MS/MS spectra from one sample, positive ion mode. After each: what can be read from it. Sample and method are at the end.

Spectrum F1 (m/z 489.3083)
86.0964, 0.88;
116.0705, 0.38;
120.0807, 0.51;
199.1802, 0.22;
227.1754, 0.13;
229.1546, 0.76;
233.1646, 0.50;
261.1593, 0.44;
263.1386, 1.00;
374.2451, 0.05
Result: Ion C26H41N4O5+, likely [M+H]+ of C26H40N4O5; structure open. Class: Polypeptides. It comes off at 2.9 min.
Chance of each structure for C26H40N4O5 [M+H]+: 9% CCC(C)C(N)C(=O)NC(Cc1ccccc1)C(=O)NC(C(=O)N1CCCC1C(=O)O)C(C)CC (in silico); 3% CCC(C)C(N)C(=O)NC(Cc1ccccc1)C(=O)NC(CC(C)C)C(=O)N1CCCC1C(=O)O (in silico); 3% CCC(C)C(NC(=O)C(Cc1ccccc1)NC(=O)C(N)CC(C)C)C(=O)N1CCCC1C(=O)O (in silico); 85% none of these
Annotated peaks: m/z 263.1386 C14H19N2O3+; m/z 261.1593 C15H21N2O2+; m/z 233.1646 C14H21N2O+; m/z 229.1546 C11H21N2O3+; m/z 227.1754 C12H23N2O2+; m/z 199.1802 C11H23N2O+; m/z 120.0807 C8H10N+; m/z 116.0705 C5H10NO2+; m/z 86.0964 C5H12N+

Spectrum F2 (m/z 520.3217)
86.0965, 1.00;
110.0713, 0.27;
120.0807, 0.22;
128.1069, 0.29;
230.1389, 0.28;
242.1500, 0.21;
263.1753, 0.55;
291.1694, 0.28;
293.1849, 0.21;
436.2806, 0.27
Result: Ion formula C24H46N3O9+; adduct and structure open. This ion alone may not settle the call. It comes off at 2.9 min.
Annotated peaks: m/z 436.2806 C23H38N3O5+ (CH8O4 lost); m/z 263.1753 C15H23N2O2+; m/z 242.1500 C11H20N3O3+; m/z 230.1389 C11H20NO4+; m/z 128.1069 C7H14NO+; m/z 120.0807 C8H10N+; m/z 110.0713 C5H8N3+; m/z 86.0965 C5H12N+

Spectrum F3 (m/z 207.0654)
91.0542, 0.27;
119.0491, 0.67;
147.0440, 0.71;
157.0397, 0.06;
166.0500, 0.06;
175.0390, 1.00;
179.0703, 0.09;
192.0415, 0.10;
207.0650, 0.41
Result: Neutral formula C11H12O5 ([M+H-H2O]+); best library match Sinapic acid, SMILES COc1cc(C=CC(=O)O)cc(OC)c1O. Compound class: Cinnamic acids and derivatives. It comes off at 2.9 min.
Annotated peaks: m/z 207.0650 C11H11O4+ precursor; m/z 179.0703 C10H11O3+ (CO lost); m/z 175.0390 C10H7O3+ (CH4O lost); m/z 147.0440 C9H7O2+ coumaroyl acylium; m/z 119.0491 C8H7O+ (C3H4O3 lost); m/z 91.0542 C7H7+ benzyl/tropylium

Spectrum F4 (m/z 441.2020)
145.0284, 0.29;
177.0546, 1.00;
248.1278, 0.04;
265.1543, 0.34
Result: [M+H]+ of Diferuloyl putrescine (C24H28N2O6); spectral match. COc1cc(C=CC(=O)NCCCCNC(=O)C=Cc2ccc(O)c(OC)c2)ccc1O. (Phenols). It comes off at 3.0 min.
Annotated peaks: m/z 265.1543 C14H21N2O3+ (C10H8O3 lost); m/z 248.1278 C14H18NO3+ (C10H11NO3 lost); m/z 177.0546 C10H9O3+ feruloyl acylium; m/z 145.0284 C9H5O2+

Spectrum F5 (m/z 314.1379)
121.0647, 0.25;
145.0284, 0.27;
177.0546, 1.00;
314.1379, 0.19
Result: [M+H]+ of feruloyltyramine (C18H19NO4); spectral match. COc1cc(C=CC(=O)NCCc2ccc(O)cc2)ccc1O. Class: Benzenoids > Phenols. It comes off at 3.0 min.
Annotated peaks: m/z 314.1379 C18H20NO4+ precursor; m/z 177.0546 C10H9O3+ feruloyl acylium; m/z 145.0284 C9H5O2+ (C9H15NO2 lost); m/z 121.0647 C8H9O+ (C10H11NO3 lost)

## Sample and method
Organism or sample type: Zea mays
Instrument: Q-Exactive
Preparation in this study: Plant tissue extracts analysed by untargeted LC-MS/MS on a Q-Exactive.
Treatment: uninoculated control
Time: time point T1
Material: seed
Data set: Corn Time Laps II
MassIVE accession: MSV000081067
